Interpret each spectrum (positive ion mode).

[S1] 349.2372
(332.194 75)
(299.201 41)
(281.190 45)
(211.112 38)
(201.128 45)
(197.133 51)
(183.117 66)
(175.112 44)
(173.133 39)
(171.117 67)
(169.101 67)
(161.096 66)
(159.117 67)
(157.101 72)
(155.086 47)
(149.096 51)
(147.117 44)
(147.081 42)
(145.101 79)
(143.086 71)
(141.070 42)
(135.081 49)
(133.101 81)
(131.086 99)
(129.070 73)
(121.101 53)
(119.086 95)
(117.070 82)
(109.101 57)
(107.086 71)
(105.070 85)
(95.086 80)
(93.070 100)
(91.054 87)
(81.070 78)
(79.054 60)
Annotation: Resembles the [M+H]+ spectrum of Hydrocortisone (CC12CCC(=O)C=C1CCC1C2C(O)CC2(C)C1CCC2(O)C(=O)CO, m/z 363.2166); the precursor differs by +H2 -O. 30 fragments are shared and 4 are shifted. Ion C21H33O4+, neutral C21H32O4. Treat the relationship as a lead only. Elutes at 8.8 min.
Assigned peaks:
183.117: C14H15+
175.112: C12H15O+
173.133: C13H17+
171.117: C13H15+
169.101: C13H13+
161.096: C11H13O+
159.117: C12H15+
157.101: C12H13+
155.086: C12H11+
147.117: C11H15+
147.081: C10H11O+
145.101: C11H13+
143.086: C11H11+
141.070: C11H9+
135.081: C9H11O+
133.101: C10H13+
131.086: C10H11+
129.070: C10H9+
121.101: C9H13+
119.086: C9H11+
117.070: C9H9+
109.101: C8H13+
107.086: C8H11+
105.070: C8H9+
95.086: C7H11+
93.070: C7H9+
91.054: C7H7+
81.070: C6H9+
79.054: C6H7+

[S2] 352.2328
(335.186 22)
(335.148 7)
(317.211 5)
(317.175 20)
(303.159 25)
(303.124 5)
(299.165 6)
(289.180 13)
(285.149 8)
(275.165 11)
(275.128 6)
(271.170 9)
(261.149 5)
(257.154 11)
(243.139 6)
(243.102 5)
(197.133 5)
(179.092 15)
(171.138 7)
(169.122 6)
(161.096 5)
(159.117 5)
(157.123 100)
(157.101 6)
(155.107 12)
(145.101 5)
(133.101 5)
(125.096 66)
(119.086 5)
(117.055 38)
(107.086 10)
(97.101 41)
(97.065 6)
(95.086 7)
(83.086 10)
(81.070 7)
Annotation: Likely formula C16H30O7 ([M+NH4]+, ion C16H34NO7+). Confidence 0.99. Elutes at 8.8 min.
Assigned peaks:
179.092: C7H15O5+
171.138: C10H19O2+
169.122: C10H17O2+
161.096: C11H13O+
159.117: C12H15+
157.123: C9H17O2+
157.101: C12H13+
155.107: C9H15O2+
145.101: C11H13+
133.101: C10H13+
125.096: C8H13O+
119.086: C9H11+
117.055: C5H9O3+
107.086: C8H11+
97.101: C7H13+
97.065: C6H9O+
95.086: C7H11+
83.086: C6H11+
81.070: C6H9+

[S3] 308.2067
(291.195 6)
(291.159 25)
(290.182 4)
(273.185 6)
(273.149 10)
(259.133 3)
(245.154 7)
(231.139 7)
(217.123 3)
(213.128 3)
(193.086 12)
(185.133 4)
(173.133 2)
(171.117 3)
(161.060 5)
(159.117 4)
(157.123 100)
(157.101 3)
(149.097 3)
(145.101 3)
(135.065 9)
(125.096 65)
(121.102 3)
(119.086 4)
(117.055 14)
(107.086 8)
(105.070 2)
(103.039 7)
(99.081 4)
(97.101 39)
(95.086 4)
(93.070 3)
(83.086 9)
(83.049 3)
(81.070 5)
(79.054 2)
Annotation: Likely formula C14H26O6 ([M+NH4]+, ion C14H30NO6+). Confidence 0.99. Elutes at 8.8 min.
Assigned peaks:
161.060: C10H9O2+
157.123: C9H17O2+
135.065: C5H11O4+
125.096: C8H13O+
117.055: C5H9O3+
107.086: C8H11+
103.039: C4H7O3+
99.081: C6H11O+
97.101: C7H13+
95.086: C7H11+
83.086: C6H11+
81.070: C6H9+

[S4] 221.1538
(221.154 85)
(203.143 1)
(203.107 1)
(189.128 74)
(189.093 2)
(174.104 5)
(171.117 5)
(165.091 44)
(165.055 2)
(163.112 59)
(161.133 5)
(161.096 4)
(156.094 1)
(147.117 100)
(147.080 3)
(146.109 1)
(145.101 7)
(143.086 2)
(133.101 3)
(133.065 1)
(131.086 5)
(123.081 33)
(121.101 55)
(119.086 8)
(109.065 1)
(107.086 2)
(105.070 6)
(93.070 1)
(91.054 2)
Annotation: The ion is C14H21O2+. Confidence 1.00. Elutes at 8.9 min.
Assigned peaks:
221.154: C14H21O2+ (precursor)
189.128: C13H17O+ loss of CH4O
171.117: C13H15+ loss of CH6O2
165.091: C10H13O2+ loss of C4H8
163.112: C11H15O+ loss of C3H6O
161.133: C12H17+ loss of C2H4O2
147.117: C11H15+ loss of C3H6O2
145.101: C11H13+ loss of C3H8O2
131.086: C10H11+ loss of C4H10O2
123.081: C8H11O+ loss of C6H10O
121.101: C9H13+
119.086: C9H11+
105.070: C8H9+

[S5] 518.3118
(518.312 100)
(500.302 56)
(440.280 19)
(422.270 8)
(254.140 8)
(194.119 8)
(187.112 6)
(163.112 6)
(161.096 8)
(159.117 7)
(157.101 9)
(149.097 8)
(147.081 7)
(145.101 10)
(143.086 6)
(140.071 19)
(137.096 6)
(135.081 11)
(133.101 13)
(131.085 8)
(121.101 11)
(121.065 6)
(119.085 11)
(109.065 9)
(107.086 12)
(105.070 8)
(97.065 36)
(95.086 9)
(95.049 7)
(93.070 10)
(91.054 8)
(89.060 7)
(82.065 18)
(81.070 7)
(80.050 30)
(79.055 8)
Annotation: The ion is C29H44NO7+. Confidence 0.97. Elutes at 8.9 min.
Assigned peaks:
518.312: C29H44NO7+ (precursor)
500.302: C29H42NO6+ loss of H2O
440.280: C27H38NO4+ loss of C2H6O3
422.270: C27H36NO3+ loss of C2H8O4
254.140: C13H20NO4+
194.119: C11H16NO2+
187.112: C13H15O+
163.112: C11H15O+
161.096: C11H13O+
159.117: C12H15+
157.101: C12H13+
149.097: C10H13O+
147.081: C10H11O+
145.101: C11H13+
143.086: C11H11+
140.071: C7H10NO2+
137.096: C9H13O+
135.081: C9H11O+
133.101: C10H13+
131.085: C10H11+
121.101: C9H13+
121.065: C8H9O+
119.085: C9H11+
109.065: C7H9O+
107.086: C8H11+
105.070: C8H9+
97.065: C6H9O+
95.086: C7H11+
95.049: C6H7O+
93.070: C7H9+
91.054: C7H7+
82.065: C5H8N+
81.070: C6H9+
80.050: C5H6N+
79.055: C6H7+

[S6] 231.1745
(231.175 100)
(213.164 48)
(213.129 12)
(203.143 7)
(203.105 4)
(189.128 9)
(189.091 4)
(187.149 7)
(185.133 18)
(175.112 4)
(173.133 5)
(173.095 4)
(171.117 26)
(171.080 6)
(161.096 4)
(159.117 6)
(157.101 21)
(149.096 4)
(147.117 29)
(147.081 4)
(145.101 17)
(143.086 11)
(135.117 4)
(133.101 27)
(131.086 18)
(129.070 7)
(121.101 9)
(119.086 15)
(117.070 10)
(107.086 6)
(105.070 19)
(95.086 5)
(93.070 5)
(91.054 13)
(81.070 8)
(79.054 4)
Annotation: The ion is C16H23O+. Confidence 1.00. Elutes at 9.0 min.
Assigned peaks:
231.175: C16H23O+ (precursor)
213.164: C16H21+ loss of H2O
203.143: C14H19O+ loss of C2H4
189.128: C13H17O+ loss of C3H6
187.149: C14H19+ loss of C2H4O
185.133: C14H17+ loss of C2H6O
175.112: C12H15O+ loss of C4H8
173.133: C13H17+ loss of C3H6O
173.095: C12H13O+ loss of C4H10
171.117: C13H15+ loss of C3H8O
161.096: C11H13O+ loss of C5H10
159.117: C12H15+ loss of C4H8O
157.101: C12H13+ loss of C4H10O
149.096: C10H13O+ loss of C6H10
147.117: C11H15+ loss of C5H8O
147.081: C10H11O+ loss of C6H12
145.101: C11H13+ loss of C5H10O
143.086: C11H11+ loss of C5H12O
135.117: C10H15+ loss of C6H8O
133.101: C10H13+ loss of C6H10O
131.086: C10H11+
129.070: C10H9+
121.101: C9H13+
119.086: C9H11+
117.070: C9H9+
107.086: C8H11+
105.070: C8H9+
95.086: C7H11+
93.070: C7H9+
91.054: C7H7+
81.070: C6H9+
79.054: C6H7+

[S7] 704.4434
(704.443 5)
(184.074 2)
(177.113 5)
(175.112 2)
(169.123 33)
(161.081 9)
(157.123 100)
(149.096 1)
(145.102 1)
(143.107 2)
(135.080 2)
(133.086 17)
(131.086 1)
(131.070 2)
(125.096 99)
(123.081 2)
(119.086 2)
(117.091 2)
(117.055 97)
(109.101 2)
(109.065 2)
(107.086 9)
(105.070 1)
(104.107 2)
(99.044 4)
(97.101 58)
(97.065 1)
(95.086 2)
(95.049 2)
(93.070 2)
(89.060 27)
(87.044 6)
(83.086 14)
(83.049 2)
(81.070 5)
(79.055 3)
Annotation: Likely formula C32H62O15 ([M+NH4]+, ion C32H66NO15+). Confidence 0.99. Elutes at 9.0 min.
Assigned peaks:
704.443: C32H66NO15+ (precursor)
177.113: C8H17O4+
169.123: C10H17O2+
161.081: C7H13O4+
157.123: C9H17O2+
133.086: C6H13O3+
125.096: C8H13O+
117.055: C5H9O3+
107.086: C8H11+
97.101: C7H13+
89.060: C4H9O2+
87.044: C4H7O2+
83.086: C6H11+
81.070: C6H9+

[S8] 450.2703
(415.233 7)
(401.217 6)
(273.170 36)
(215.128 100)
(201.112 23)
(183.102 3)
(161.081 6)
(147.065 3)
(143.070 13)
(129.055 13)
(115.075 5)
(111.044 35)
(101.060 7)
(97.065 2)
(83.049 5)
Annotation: Likely formula C21H36O9 ([M+NH4]+, ion C21H40NO9+). Confidence 0.99. Elutes at 9.0 min.
Assigned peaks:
415.233: C21H35O8+ loss of H2O + NH3
401.217: C20H33O8+ loss of CH7NO
273.170: C14H25O5+
215.128: C11H19O4+
201.112: C10H17O4+
161.081: C7H13O4+
143.070: C7H11O3+
129.055: C6H9O3+
115.075: C6H11O2+
111.044: C6H7O2+
101.060: C5H9O2+
83.049: C5H7O+

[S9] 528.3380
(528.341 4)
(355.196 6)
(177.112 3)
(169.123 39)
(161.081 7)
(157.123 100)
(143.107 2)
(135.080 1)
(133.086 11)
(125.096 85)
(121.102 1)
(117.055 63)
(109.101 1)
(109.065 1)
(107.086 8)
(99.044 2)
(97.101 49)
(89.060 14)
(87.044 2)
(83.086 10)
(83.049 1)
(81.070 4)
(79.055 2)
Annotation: Likely formula C24H46O11 ([M+NH4]+, ion C24H50NO11+). Confidence 0.99. Elutes at 9.0 min.
Assigned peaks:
528.341: C24H50NO11+ (precursor)
355.196: C15H31O9+
169.123: C10H17O2+
161.081: C7H13O4+
157.123: C9H17O2+
133.086: C6H13O3+
125.096: C8H13O+
117.055: C5H9O3+
107.086: C8H11+
97.101: C7H13+
89.060: C4H9O2+
83.086: C6H11+

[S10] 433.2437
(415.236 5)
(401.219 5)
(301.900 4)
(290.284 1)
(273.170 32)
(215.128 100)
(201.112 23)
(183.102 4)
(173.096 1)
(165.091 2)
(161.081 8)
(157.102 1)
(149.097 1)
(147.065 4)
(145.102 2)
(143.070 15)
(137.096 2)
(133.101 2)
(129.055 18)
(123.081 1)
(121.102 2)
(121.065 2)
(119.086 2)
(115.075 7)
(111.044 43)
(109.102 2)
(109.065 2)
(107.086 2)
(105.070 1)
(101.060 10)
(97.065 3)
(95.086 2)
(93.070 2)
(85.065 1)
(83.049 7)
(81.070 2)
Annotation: Likely formula C21H36O9 ([M+H]+, ion C21H37O9+). Confidence 0.92. Elutes at 9.1 min.
Assigned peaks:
273.170: C14H25O5+
215.128: C11H19O4+
201.112: C10H17O4+
183.102: C10H15O3+
161.081: C7H13O4+
147.065: C6H11O4+
143.070: C7H11O3+
129.055: C6H9O3+
115.075: C6H11O2+
111.044: C6H7O2+
101.060: C5H9O2+
83.049: C5H7O+

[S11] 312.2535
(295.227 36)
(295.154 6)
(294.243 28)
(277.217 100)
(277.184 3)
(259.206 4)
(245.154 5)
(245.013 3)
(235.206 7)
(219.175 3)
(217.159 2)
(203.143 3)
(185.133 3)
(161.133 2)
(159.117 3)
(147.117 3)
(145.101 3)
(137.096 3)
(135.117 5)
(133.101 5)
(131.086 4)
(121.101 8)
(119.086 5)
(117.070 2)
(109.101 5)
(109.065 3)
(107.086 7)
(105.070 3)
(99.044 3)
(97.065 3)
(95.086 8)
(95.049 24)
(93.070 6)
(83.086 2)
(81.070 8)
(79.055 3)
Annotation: The ion is C18H34NO3+. Confidence 1.00. Elutes at 9.1 min.
Assigned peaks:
295.227: C18H31O3+ loss of NH3
294.243: C18H32NO2+ loss of H2O
277.217: C18H29O2+ loss of H2O + NH3
235.206: C16H27O+ loss of C2H7NO2
135.117: C10H15+
133.101: C10H13+
121.101: C9H13+
119.086: C9H11+
109.101: C8H13+
107.086: C8H11+
95.086: C7H11+
95.049: C6H7O+
93.070: C7H9+
81.070: C6H9+

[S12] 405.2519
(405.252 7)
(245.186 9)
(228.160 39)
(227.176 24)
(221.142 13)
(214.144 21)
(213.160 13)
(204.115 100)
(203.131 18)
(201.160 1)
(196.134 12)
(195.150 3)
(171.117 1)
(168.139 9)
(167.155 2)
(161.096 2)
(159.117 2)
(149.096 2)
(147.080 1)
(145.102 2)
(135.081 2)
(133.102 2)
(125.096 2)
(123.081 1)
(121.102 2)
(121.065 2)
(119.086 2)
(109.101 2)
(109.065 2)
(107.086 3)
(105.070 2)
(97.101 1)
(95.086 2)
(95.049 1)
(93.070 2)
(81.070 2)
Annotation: Not annotated. Elutes at 9.1 min.

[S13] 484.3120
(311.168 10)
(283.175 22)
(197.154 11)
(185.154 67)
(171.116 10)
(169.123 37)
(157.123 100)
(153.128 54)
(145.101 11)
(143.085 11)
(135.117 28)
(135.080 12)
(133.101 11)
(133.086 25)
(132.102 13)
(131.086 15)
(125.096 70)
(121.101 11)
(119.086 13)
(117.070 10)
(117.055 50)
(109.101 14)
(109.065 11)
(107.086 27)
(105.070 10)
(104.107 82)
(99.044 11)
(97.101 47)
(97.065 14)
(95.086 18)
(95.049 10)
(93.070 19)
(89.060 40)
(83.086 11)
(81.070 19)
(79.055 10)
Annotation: The ion is C22H46NO10+. Confidence 0.91. Elutes at 9.1 min.
Assigned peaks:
283.175: C12H27O7+
197.154: C12H21O2+
185.154: C11H21O2+
171.116: C13H15+
169.123: C10H17O2+
157.123: C9H17O2+
153.128: C10H17O+
145.101: C11H13+
143.085: C11H11+
135.117: C10H15+
135.080: C9H11O+
133.101: C10H13+
133.086: C6H13O3+
131.086: C10H11+
125.096: C8H13O+
121.101: C9H13+
119.086: C9H11+
117.070: C9H9+
117.055: C5H9O3+
109.101: C8H13+
109.065: C7H9O+
107.086: C8H11+
105.070: C8H9+
99.044: C5H7O2+
97.101: C7H13+
97.065: C6H9O+
95.086: C7H11+
95.049: C6H7O+
93.070: C7H9+
89.060: C4H9O2+
83.086: C6H11+
81.070: C6H9+
79.055: C6H7+

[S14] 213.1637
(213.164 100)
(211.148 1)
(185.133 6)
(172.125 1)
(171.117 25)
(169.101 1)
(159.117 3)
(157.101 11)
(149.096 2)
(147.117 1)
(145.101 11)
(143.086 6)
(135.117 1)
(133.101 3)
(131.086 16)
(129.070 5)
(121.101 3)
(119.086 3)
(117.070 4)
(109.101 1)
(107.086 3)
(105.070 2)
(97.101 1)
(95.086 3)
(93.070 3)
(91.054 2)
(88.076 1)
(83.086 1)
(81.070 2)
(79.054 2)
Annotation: The ion is C16H21+. Confidence 1.00. Elutes at 9.1 min.
Assigned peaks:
213.164: C16H21+ (precursor)
185.133: C14H17+ loss of C2H4
171.117: C13H15+ loss of C3H6
159.117: C12H15+ loss of C4H6
157.101: C12H13+ loss of C4H8
147.117: C11H15+ loss of C5H6
145.101: C11H13+ loss of C5H8
143.086: C11H11+ loss of C5H10
135.117: C10H15+ loss of C6H6
133.101: C10H13+ loss of C6H8
131.086: C10H11+ loss of C6H10
129.070: C10H9+ loss of C6H12
121.101: C9H13+ loss of C7H8
119.086: C9H11+ loss of C7H10
117.070: C9H9+ loss of C7H12
107.086: C8H11+
105.070: C8H9+
95.086: C7H11+
93.070: C7H9+
91.054: C7H7+
81.070: C6H9+
79.054: C6H7+

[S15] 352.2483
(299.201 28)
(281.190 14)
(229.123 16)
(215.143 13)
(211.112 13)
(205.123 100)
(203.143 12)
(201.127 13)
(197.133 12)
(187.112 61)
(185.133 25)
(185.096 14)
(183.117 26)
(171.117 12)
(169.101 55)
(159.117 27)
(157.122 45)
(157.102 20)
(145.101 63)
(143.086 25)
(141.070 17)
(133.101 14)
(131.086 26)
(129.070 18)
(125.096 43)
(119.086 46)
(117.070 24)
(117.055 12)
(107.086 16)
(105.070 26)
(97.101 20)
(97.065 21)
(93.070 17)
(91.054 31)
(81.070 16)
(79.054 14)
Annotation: Likely formula C20H30O4 ([M+NH4]+, ion C20H34NO4+). Confidence 0.99. Elutes at 9.2 min.
Assigned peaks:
299.201: C20H27O2+ loss of 2 H2O + NH3
281.190: C20H25O+ loss of H9NO3
205.123: C13H17O2+
203.143: C14H19O+
187.112: C13H15O+
185.133: C14H17+
185.096: C13H13O+
183.117: C14H15+
171.117: C13H15+
169.101: C13H13+
159.117: C12H15+
157.122: C9H17O2+
157.102: C12H13+
145.101: C11H13+
143.086: C11H11+
141.070: C11H9+
133.101: C10H13+
131.086: C10H11+
129.070: C10H9+
125.096: C8H13O+
119.086: C9H11+
117.070: C9H9+
117.055: C5H9O3+
107.086: C8H11+
105.070: C8H9+
97.101: C7H13+
97.065: C6H9O+
93.070: C7H9+
91.054: C7H7+
81.070: C6H9+
79.054: C6H7+

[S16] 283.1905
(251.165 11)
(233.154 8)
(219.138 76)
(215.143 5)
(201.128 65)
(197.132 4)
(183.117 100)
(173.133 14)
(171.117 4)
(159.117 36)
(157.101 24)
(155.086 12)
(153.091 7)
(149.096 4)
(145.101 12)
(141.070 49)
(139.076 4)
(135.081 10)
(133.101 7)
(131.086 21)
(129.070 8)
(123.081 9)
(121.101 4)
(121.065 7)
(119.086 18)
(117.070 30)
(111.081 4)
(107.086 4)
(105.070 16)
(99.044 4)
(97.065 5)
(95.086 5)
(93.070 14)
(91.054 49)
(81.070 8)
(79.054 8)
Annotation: Likely formula C16H26O4 ([M+H]+, ion C16H27O4+). Confidence 0.95. Elutes at 9.2 min.
Assigned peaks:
251.165: C15H23O3+ loss of CH4O
233.154: C15H21O2+ loss of CH6O2
219.138: C14H19O2+ loss of C2H8O2
215.143: C15H19O+ loss of CH8O3
201.128: C14H17O+ loss of C2H10O3
183.117: C14H15+
173.133: C13H17+
155.086: C12H11+
153.091: C9H13O2+
149.096: C10H13O+
145.101: C11H13+
141.070: C11H9+
135.081: C9H11O+
133.101: C10H13+
131.086: C10H11+
129.070: C10H9+
123.081: C8H11O+
121.101: C9H13+
121.065: C8H9O+
119.086: C9H11+
117.070: C9H9+
111.081: C7H11O+
105.070: C8H9+
99.044: C5H7O2+
97.065: C6H9O+
95.086: C7H11+
93.070: C7H9+
91.054: C7H7+
81.070: C6H9+
79.054: C6H7+

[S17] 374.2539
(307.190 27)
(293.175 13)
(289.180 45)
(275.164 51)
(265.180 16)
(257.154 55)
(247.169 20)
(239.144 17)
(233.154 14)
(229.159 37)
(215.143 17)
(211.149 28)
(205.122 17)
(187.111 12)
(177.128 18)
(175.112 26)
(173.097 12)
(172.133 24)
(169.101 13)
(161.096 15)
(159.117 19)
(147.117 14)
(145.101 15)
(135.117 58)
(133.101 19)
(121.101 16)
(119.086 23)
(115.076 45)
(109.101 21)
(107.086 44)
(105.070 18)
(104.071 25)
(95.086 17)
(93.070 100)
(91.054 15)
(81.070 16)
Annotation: The ion is C19H36NO6+. Confidence 0.97. Elutes at 9.2 min.
Assigned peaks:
307.190: C18H27O4+ loss of CH9NO2
293.175: C17H25O4+ loss of C2H11NO2
289.180: C18H25O3+ loss of CH11NO3
275.164: C17H23O3+ loss of C2H13NO3
265.180: C16H25O3+
257.154: C17H21O2+
247.169: C16H23O2+
229.159: C16H21O+
211.149: C16H19+
205.122: C13H17O2+
187.111: C13H15O+
177.128: C12H17O+
175.112: C12H15O+
173.097: C12H13O+
172.133: C9H18NO2+
169.101: C13H13+
161.096: C11H13O+
159.117: C12H15+
147.117: C11H15+
145.101: C11H13+
135.117: C10H15+
133.101: C10H13+
121.101: C9H13+
119.086: C9H11+
115.076: C6H11O2+
109.101: C8H13+
107.086: C8H11+
105.070: C8H9+
95.086: C7H11+
93.070: C7H9+
91.054: C7H7+
81.070: C6H9+

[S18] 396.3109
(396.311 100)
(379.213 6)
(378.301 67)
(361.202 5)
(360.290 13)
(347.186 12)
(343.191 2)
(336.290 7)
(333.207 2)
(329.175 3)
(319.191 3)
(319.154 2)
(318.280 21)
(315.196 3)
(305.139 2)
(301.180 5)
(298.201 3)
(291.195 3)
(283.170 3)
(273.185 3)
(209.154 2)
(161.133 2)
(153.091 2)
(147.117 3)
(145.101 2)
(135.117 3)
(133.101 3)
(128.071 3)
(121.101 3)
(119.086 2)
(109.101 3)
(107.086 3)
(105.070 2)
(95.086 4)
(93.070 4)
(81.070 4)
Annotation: The ion is C23H42NO4+. Confidence 1.00. Elutes at 9.2 min.
Assigned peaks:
396.311: C23H42NO4+ (precursor)
378.301: C23H40NO3+ loss of H2O
360.290: C23H38NO2+ loss of 2 H2O
336.290: C21H38NO2+ loss of C2H4O2
318.280: C21H36NO+ loss of C2H6O3
298.201: C16H28NO4+ loss of C7H14
135.117: C10H15+
133.101: C10H13+
128.071: C6H10NO2+
121.101: C9H13+
107.086: C8H11+
95.086: C7H11+
93.070: C7H9+
81.070: C6H9+

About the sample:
Source given for the study: Ocean Environmental Samples
Mass spectrometer: Q Exactive
Method: Q Exactive
Dataset: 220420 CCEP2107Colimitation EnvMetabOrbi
